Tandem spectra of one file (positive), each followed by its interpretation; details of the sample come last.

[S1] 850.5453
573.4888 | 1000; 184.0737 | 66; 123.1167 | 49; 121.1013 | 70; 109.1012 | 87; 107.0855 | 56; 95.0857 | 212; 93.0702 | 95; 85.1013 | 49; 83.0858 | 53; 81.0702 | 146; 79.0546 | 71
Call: [M+NH4]+ of PI 34:3, C43H77O13P (rule-based lipid annotation). It comes off at 5.1 min.
Assigned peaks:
  79.0546 C6H7+
  81.0702 C6H9+
  83.0858 C6H11+
  85.1013 C6H13+
  93.0702 C7H9+
  95.0857 C7H11+
  107.0855 C8H11+
  109.1012 C8H13+
  121.1013 C9H13+
  123.1167 C9H15+
  573.4888 C37H65O4+

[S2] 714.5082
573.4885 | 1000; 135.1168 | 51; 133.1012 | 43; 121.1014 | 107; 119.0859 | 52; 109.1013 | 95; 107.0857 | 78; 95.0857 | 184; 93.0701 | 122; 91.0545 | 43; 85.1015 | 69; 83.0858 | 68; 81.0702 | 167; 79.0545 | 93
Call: Lipid: PE 34:3 (C39H72NO8P, [M+H]+). It comes off at 5.2 min.
Assigned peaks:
  79.0545 C6H7+
  81.0702 C6H9+
  83.0858 C6H11+
  85.1015 C6H13+
  91.0545 C7H7+
  93.0701 C7H9+
  95.0857 C7H11+
  107.0857 C8H11+
  109.1013 C8H13+
  119.0859 C9H11+
  121.1014 C9H13+
  133.1012 C10H13+
  135.1168 C10H15+
  573.4885 C37H65O4+

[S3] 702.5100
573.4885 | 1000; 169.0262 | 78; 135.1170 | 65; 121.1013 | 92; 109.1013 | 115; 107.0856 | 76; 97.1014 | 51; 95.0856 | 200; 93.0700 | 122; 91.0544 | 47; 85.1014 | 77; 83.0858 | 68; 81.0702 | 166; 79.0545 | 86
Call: The ion is C38H73NO8P+. Class: Glycerophospholipids. (p = 0.99). It comes off at 5.1 min.
Assigned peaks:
  79.0545 C6H7+
  81.0702 C6H9+
  83.0858 C6H11+
  85.1014 C6H13+
  91.0544 C7H7+
  93.0700 C7H9+
  95.0856 C7H11+
  97.1014 C7H13+
  107.0856 C8H11+
  109.1013 C8H13+
  121.1013 C9H13+
  135.1170 C10H15+
  169.0262 C4H10O5P+
  573.4885 C37H65O4+

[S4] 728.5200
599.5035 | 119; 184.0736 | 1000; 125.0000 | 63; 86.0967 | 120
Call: phosphatidylcholine; PC 32:3; C40H74NO8P; [M+H]+. It comes off at 5.2 min.
Assigned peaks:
  86.0967 C5H12N+
  125.0000 C2H6O4P+
  184.0736 C5H15NO4P+
  599.5035 C39H67O4+

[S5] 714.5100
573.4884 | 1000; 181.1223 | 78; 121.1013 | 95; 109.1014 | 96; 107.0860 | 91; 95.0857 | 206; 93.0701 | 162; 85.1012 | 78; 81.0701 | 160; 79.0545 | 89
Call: Lipid: PE 34:3 (C39H72NO8P, [M+H]+). It comes off at 4.9 min.
Assigned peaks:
  79.0545 C6H7+
  81.0701 C6H9+
  85.1012 C6H13+
  93.0701 C7H9+
  95.0857 C7H11+
  107.0860 C8H11+
  109.1014 C8H13+
  121.1013 C9H13+
  181.1223 C11H17O2+
  573.4884 C37H65O4+

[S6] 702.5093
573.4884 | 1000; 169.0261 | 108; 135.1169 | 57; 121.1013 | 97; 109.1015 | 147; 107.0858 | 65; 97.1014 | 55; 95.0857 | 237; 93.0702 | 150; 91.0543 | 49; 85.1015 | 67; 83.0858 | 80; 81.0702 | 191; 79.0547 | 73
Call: The ion is C38H73NO8P+. Class: Glycerophospholipids. (p = 0.99). It comes off at 4.9 min.
Assigned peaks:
  79.0547 C6H7+
  81.0702 C6H9+
  83.0858 C6H11+
  85.1015 C6H13+
  91.0543 C7H7+
  93.0702 C7H9+
  95.0857 C7H11+
  97.1014 C7H13+
  107.0858 C8H11+
  109.1015 C8H13+
  121.1013 C9H13+
  135.1169 C10H15+
  169.0261 C4H10O5P+
  573.4884 C37H65O4+

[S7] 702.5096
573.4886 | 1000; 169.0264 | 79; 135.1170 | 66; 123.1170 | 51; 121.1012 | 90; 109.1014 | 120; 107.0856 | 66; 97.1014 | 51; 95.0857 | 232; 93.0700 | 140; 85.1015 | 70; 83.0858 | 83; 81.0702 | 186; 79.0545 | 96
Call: The ion is C38H73NO8P+. Class: Glycerophospholipids. (p = 0.99). It comes off at 5.0 min.
Assigned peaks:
  79.0545 C6H7+
  81.0702 C6H9+
  83.0858 C6H11+
  85.1015 C6H13+
  93.0700 C7H9+
  95.0857 C7H11+
  97.1014 C7H13+
  107.0856 C8H11+
  109.1014 C8H13+
  121.1012 C9H13+
  123.1170 C9H15+
  135.1170 C10H15+
  169.0264 C4H10O5P+
  573.4886 C37H65O4+

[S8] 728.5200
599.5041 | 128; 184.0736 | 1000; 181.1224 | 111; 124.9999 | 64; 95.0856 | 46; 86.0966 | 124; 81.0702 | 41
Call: [M+H]+ of PC 32:3, C40H74NO8P (rule-based lipid annotation). It comes off at 5.2 min.
Assigned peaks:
  81.0702 C6H9+
  86.0966 C5H12N+
  95.0856 C7H11+
  124.9999 C2H6O4P+
  181.1224 C11H17O2+
  184.0736 C5H15NO4P+
  599.5041 C39H67O4+

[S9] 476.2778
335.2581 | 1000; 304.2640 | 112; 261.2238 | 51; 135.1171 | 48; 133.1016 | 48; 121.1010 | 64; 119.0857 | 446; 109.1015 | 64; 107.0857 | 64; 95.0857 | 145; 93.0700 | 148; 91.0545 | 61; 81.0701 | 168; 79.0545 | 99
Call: LPE 18:3, C23H42NO7P, [M+H]+; lysophosphatidylethanolamine by its class-specific fragments. Double-bond position and branching are not determined. It comes off at 4.9 min.
Assigned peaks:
  79.0545 C6H7+
  81.0701 C6H9+
  91.0545 C7H7+
  93.0700 C7H9+
  95.0857 C7H11+
  107.0857 C8H11+
  109.1015 C8H13+
  119.0857 C9H11+
  121.1010 C9H13+
  133.1016 C10H13+
  135.1171 C10H15+
  304.2640 C20H34NO+
  335.2581 C21H35O3+

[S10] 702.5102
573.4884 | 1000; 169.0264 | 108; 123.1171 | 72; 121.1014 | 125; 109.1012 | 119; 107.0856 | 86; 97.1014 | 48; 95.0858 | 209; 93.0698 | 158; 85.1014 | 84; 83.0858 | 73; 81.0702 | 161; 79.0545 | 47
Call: The ion is C38H73NO8P+. Class: Glycerophospholipids. (p = 0.99). It comes off at 4.8 min.
Assigned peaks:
  79.0545 C6H7+
  81.0702 C6H9+
  83.0858 C6H11+
  85.1014 C6H13+
  93.0698 C7H9+
  95.0858 C7H11+
  97.1014 C7H13+
  107.0856 C8H11+
  109.1012 C8H13+
  121.1014 C9H13+
  123.1171 C9H15+
  169.0264 C4H10O5P+
  573.4884 C37H65O4+

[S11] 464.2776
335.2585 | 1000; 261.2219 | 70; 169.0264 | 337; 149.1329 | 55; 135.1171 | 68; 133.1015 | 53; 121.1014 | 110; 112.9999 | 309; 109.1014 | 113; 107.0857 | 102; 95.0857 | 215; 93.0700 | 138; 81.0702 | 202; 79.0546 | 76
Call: C22H43NO7P+; most likely C22H39O7P as [M+NH4]+. No structure assigned. Class: Glycerophospholipids. (p = 0.98). It comes off at 5.1 min.
Assigned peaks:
  79.0546 C6H7+
  81.0702 C6H9+
  93.0700 C7H9+
  95.0857 C7H11+
  107.0857 C8H11+
  109.1014 C8H13+
  112.9999 CH6O4P+
  121.1014 C9H13+
  133.1015 C10H13+
  135.1171 C10H15+
  149.1329 C11H17+
  169.0264 C4H10O5P+
  261.2219 C18H29O+
  335.2585 C21H35O3+
Candidates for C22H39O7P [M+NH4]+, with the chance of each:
  CCC=CCC=CCC=CCCCCCCCC(=O)OCC(O)COP(=O)(O)OC (in silico) (0.16)
  CCC=CCC=CCC=CCCCCCCCC(=O)OC(CO)COP(=O)(O)OC (in silico) (0.03)
  other (0.81)

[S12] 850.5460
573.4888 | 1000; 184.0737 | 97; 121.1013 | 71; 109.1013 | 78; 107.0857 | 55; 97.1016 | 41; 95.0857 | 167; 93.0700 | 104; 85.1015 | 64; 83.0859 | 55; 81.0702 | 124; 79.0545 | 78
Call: [M+NH4]+ of PI 34:3, C43H77O13P (rule-based lipid annotation). It comes off at 5.2 min.
Assigned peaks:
  79.0545 C6H7+
  81.0702 C6H9+
  83.0859 C6H11+
  85.1015 C6H13+
  93.0700 C7H9+
  95.0857 C7H11+
  97.1016 C7H13+
  107.0857 C8H11+
  109.1013 C8H13+
  121.1013 C9H13+
  573.4888 C37H65O4+

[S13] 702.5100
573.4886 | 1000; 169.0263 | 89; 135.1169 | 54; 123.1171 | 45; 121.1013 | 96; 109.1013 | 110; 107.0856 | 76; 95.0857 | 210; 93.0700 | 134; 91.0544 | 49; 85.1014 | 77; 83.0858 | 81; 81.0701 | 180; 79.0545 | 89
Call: The ion is C38H73NO8P+. Class: Glycerophospholipids. (p = 0.99). It comes off at 5.2 min.
Assigned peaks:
  79.0545 C6H7+
  81.0701 C6H9+
  83.0858 C6H11+
  85.1014 C6H13+
  91.0544 C7H7+
  93.0700 C7H9+
  95.0857 C7H11+
  107.0856 C8H11+
  109.1013 C8H13+
  121.1013 C9H13+
  123.1171 C9H15+
  135.1169 C10H15+
  169.0263 C4H10O5P+
  573.4886 C37H65O4+

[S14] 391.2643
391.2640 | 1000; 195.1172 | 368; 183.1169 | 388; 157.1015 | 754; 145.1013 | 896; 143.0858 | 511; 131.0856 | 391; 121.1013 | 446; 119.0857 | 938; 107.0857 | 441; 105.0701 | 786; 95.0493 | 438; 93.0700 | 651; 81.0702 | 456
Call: Best ion formula, uncertain: C27H35O2+. (p = 0.81). It comes off at 5.1 min.
Assigned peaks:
  81.0702 C6H9+
  93.0700 C7H9+
  95.0493 C6H7O+
  105.0701 C8H9+
  107.0857 C8H11+
  119.0857 C9H11+
  121.1013 C9H13+
  131.0856 C10H11+
  143.0858 C11H11+
  145.1013 C11H13+
  157.1015 C12H13+
  183.1169 C14H15+
  195.1172 C15H15+
  391.2640 C27H35O2+ (precursor)

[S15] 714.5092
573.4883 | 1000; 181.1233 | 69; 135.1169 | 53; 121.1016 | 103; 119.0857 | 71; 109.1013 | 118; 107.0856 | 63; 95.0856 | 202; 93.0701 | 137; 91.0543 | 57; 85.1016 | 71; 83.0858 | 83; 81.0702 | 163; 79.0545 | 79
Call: PE 34:3, C39H72NO8P, [M+H]+; phosphatidylethanolamine by its class-specific fragments. It comes off at 5.0 min.
Assigned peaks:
  79.0545 C6H7+
  81.0702 C6H9+
  83.0858 C6H11+
  85.1016 C6H13+
  91.0543 C7H7+
  93.0701 C7H9+
  95.0856 C7H11+
  107.0856 C8H11+
  109.1013 C8H13+
  119.0857 C9H11+
  121.1016 C9H13+
  135.1169 C10H15+
  181.1233 C11H17O2+
  573.4883 C37H65O4+

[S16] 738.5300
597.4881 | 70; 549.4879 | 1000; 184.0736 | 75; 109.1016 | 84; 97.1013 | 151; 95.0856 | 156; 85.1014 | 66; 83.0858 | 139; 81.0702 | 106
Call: Lipid: PG 32:1 (C38H73O10P, [M+NH4]+). Sum composition; the individual chains are not resolved. It comes off at 5.1 min.
Assigned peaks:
  81.0702 C6H9+
  83.0858 C6H11+
  85.1014 C6H13+
  95.0856 C7H11+
  97.1013 C7H13+
  109.1016 C8H13+
  549.4879 C35H65O4+
  597.4881 C32H70O7P+

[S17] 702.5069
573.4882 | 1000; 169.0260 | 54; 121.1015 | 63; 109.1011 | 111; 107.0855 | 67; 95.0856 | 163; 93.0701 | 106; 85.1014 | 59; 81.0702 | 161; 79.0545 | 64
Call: The ion is C38H73NO8P+. Class: Glycerophospholipids. (p = 0.99). It comes off at 4.8 min.
Assigned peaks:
  79.0545 C6H7+
  81.0702 C6H9+
  85.1014 C6H13+
  93.0701 C7H9+
  95.0856 C7H11+
  107.0855 C8H11+
  109.1011 C8H13+
  121.1015 C9H13+
  169.0260 C4H10O5P+
  573.4882 C37H65O4+

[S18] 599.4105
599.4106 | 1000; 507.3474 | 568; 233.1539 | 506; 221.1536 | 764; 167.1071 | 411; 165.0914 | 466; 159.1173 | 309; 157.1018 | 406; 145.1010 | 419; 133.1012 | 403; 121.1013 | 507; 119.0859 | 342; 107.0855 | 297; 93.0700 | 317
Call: Best ion formula, uncertain: C40H55O4+. (p = 0.79). It comes off at 5.1 min.
Assigned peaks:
  93.0700 C7H9+
  107.0855 C8H11+
  119.0859 C9H11+
  121.1013 C9H13+
  133.1012 C10H13+
  145.1010 C11H13+
  157.1018 C12H13+
  159.1173 C12H15+
  165.0914 C10H13O2+
  167.1071 C10H15O2+
  221.1536 C14H21O2+
  233.1539 C15H21O2+
  507.3474 C33H47O4+
  599.4106 C40H55O4+ (precursor)

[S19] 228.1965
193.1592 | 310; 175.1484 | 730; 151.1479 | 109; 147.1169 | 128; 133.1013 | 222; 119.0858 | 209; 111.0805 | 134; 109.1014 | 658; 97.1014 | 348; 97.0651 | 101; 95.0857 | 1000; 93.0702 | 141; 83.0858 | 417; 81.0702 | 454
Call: The ion is C13H26NO2+. Class: Fatty Acyls. (p = 1.00). It comes off at 4.0 min.
Assigned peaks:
  81.0702 C6H9+
  83.0858 C6H11+
  93.0702 C7H9+
  95.0857 C7H11+
  97.0651 C6H9O+
  97.1014 C7H13+
  109.1014 C8H13+
  111.0805 C7H11O+
  119.0858 C9H11+
  133.1013 C10H13+
  147.1169 C11H15+
  151.1479 C11H19+
  175.1484 C13H19+
  193.1592 C13H21O+

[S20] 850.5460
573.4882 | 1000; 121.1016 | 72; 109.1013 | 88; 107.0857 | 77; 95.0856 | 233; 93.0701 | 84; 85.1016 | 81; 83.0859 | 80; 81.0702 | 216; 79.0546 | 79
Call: PI 34:3, C43H77O13P, [M+NH4]+; phosphatidylinositol by its class-specific fragments. Only the total of carbons and double bonds is known. It comes off at 4.9 min.
Assigned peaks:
  79.0546 C6H7+
  81.0702 C6H9+
  83.0859 C6H11+
  85.1016 C6H13+
  93.0701 C7H9+
  95.0856 C7H11+
  107.0857 C8H11+
  109.1013 C8H13+
  121.1016 C9H13+
  573.4882 C37H65O4+

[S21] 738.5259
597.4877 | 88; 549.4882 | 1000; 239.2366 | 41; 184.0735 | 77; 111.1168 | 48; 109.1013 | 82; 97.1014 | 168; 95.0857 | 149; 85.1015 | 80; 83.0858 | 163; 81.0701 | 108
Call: PG 32:1, C38H73O10P, [M+NH4]+; phosphatidylglycerol (or its isomer BMP) by its class-specific fragments. It comes off at 5.2 min.
Assigned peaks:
  81.0701 C6H9+
  83.0858 C6H11+
  85.1015 C6H13+
  95.0857 C7H11+
  97.1014 C7H13+
  109.1013 C8H13+
  111.1168 C8H15+
  239.2366 C16H31O+
  549.4882 C35H65O4+
  597.4877 C32H70O7P+

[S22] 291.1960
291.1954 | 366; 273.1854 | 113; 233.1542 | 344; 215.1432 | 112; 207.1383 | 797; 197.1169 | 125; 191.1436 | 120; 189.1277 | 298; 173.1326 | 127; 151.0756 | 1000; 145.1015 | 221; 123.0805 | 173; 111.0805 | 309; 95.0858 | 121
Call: The ion is C18H27O3+. (p = 0.99). It comes off at 4.0 min.
Assigned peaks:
  95.0858 C7H11+
  111.0805 C7H11O+
  123.0805 C8H11O+
  145.1015 C11H13+
  151.0756 C9H11O2+
  173.1326 C13H17+
  189.1277 C13H17O+
  191.1436 C13H19O+
  197.1169 C11H17O3+
  207.1383 C13H19O2+
  215.1432 C15H19O+
  233.1542 C15H21O2+
  273.1854 C18H25O2+
  291.1954 C18H27O3+ (precursor)

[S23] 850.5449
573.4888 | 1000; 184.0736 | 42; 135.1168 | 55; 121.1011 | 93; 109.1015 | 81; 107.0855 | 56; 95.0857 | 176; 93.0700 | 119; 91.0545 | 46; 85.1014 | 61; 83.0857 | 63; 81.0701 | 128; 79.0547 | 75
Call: Lipid: PI 34:3 (C43H77O13P, [M+NH4]+). It comes off at 5.0 min.
Assigned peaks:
  79.0547 C6H7+
  81.0701 C6H9+
  83.0857 C6H11+
  85.1014 C6H13+
  91.0545 C7H7+
  93.0700 C7H9+
  95.0857 C7H11+
  107.0855 C8H11+
  109.1015 C8H13+
  121.1011 C9H13+
  135.1168 C10H15+
  573.4888 C37H65O4+

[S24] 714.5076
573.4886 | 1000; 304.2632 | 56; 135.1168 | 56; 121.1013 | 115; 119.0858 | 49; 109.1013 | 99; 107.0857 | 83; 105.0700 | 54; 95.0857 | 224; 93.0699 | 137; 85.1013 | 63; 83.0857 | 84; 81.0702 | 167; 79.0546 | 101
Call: Lipid: PE 34:3 (C39H72NO8P, [M+H]+). It comes off at 5.1 min.
Assigned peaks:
  79.0546 C6H7+
  81.0702 C6H9+
  83.0857 C6H11+
  85.1013 C6H13+
  93.0699 C7H9+
  95.0857 C7H11+
  105.0700 C8H9+
  107.0857 C8H11+
  109.1013 C8H13+
  119.0858 C9H11+
  121.1013 C9H13+
  135.1168 C10H15+
  304.2632 C20H34NO+
  573.4886 C37H65O4+

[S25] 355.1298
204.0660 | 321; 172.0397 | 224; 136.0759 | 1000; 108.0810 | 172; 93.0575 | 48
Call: The ion is best explained as C19H19N2O5+. It comes off at 3.4 min.
Assigned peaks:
  108.0810 C7H10N+
  136.0759 C8H10NO+
  172.0397 C10H6NO2+
  204.0660 C11H10NO3+

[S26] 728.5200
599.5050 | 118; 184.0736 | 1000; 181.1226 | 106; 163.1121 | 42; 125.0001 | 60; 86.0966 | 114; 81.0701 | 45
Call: [M+H]+ of PC 32:3, C40H74NO8P (rule-based lipid annotation). It comes off at 5.1 min.
Assigned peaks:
  81.0701 C6H9+
  86.0966 C5H12N+
  125.0001 C2H6O4P+
  163.1121 C11H15O+
  181.1226 C11H17O2+
  184.0736 C5H15NO4P+
  599.5050 C39H67O4+

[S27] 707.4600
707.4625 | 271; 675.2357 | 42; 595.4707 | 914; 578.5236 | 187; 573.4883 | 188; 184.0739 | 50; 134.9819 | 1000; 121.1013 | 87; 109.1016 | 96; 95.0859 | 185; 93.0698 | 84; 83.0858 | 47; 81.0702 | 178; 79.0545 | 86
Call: C38H69NaO8P+; most likely C38H69O8P as [M+Na]+. No structure assigned. Class: Glycerophospholipids. (p = 0.94). It comes off at 5.2 min.
Assigned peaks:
  79.0545 C6H7+
  81.0702 C6H9+
  83.0858 C6H11+
  93.0698 C7H9+
  95.0859 C7H11+
  109.1016 C8H13+
  121.1013 C9H13+
  134.9819 CH5NaO4P+
  707.4625 C38H69NaO8P+ (precursor)
Candidates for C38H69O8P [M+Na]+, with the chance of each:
  CCC=CCC=CCC=CCCCCCCCC(=O)OC(COC(=O)CCCCCCCCCCCCCCC)COP(=O)(O)OC (0.30)
  CCC=CCC=CCC=CCCCCCCCC(=O)OCC(COP(=O)(O)OC)OC(=O)CCCCCCCCCCCCCCC (in silico) (0.04)
  CCCCC=CCC=CCCCCCCCC(=O)OC(COC(=O)CCCCCCCC=CCCCCCCC)COP(=O)(O)OC (0.03)
  other (0.63)

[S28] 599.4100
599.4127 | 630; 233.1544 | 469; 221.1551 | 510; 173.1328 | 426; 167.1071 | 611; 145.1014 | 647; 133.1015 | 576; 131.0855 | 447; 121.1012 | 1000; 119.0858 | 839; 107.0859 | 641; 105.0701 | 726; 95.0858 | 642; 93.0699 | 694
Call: The ion is C40H55O4+. Class: Prenol lipids. (p = 0.94). It comes off at 5.2 min.
Assigned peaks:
  93.0699 C7H9+
  95.0858 C7H11+
  105.0701 C8H9+
  107.0859 C8H11+
  119.0858 C9H11+
  121.1012 C9H13+
  131.0855 C10H11+
  133.1015 C10H13+
  145.1014 C11H13+
  167.1071 C10H15O2+
  173.1328 C13H17+
  233.1544 C15H21O2+
  599.4127 C40H55O4+ (precursor)

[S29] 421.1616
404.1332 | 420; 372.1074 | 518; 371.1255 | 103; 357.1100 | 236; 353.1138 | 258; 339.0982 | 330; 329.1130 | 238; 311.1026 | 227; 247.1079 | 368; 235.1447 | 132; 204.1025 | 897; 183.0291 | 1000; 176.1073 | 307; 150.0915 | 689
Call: Level 4: C20H25N2O8+. It comes off at 3.8 min.
Assigned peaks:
  150.0915 C9H12NO+
  176.1073 C11H14NO+
  183.0291 C8H7O5+
  204.1025 C12H14NO2+
  235.1447 C13H19N2O2+
  247.1079 C13H15N2O3+
  311.1026 C17H15N2O4+
  329.1130 C17H17N2O5+
  339.0982 C18H15N2O5+
  353.1138 C19H17N2O5+
  357.1100 C18H17N2O6+
  371.1255 C19H19N2O6+
  372.1074 C19H18NO7+
  404.1332 C20H22NO8+

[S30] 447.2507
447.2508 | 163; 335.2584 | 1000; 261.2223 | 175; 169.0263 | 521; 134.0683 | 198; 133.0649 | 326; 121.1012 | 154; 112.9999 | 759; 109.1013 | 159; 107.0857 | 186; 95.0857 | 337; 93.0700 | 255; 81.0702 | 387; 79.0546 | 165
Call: C22H40O7P+; most likely C22H39O7P as [M+H]+. No structure assigned. Class: Glycerophospholipids. (p = 0.97). It comes off at 5.1 min.
Assigned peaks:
  79.0546 C6H7+
  81.0702 C6H9+
  93.0700 C7H9+
  95.0857 C7H11+
  107.0857 C8H11+
  109.1013 C8H13+
  112.9999 CH6O4P+
  121.1012 C9H13+
  133.0649 C9H9O+
  169.0263 C4H10O5P+
  261.2223 C18H29O+
  335.2584 C21H35O3+
  447.2508 C22H40O7P+ (precursor)
Candidates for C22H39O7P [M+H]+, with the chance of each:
  CCC=CCC=CCC=CCCCCCCCC(=O)OCC(O)COP(=O)(O)OC (in silico) (0.11)
  CCC=CCC=CCC=CCCCCCCCC(=O)OC(CO)COP(=O)(O)OC (in silico) (0.04)
  other (0.85)

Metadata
Organism: Cucumis melo (melon)
Acquired on: Q Exactive
Sample metadata: material: leaves; time: 5 days; treatment: co-inoculation Pseudomonas chlororaphis 1606 + Bacillus subtilis 3610
Project: bacterized leaves
MassIVE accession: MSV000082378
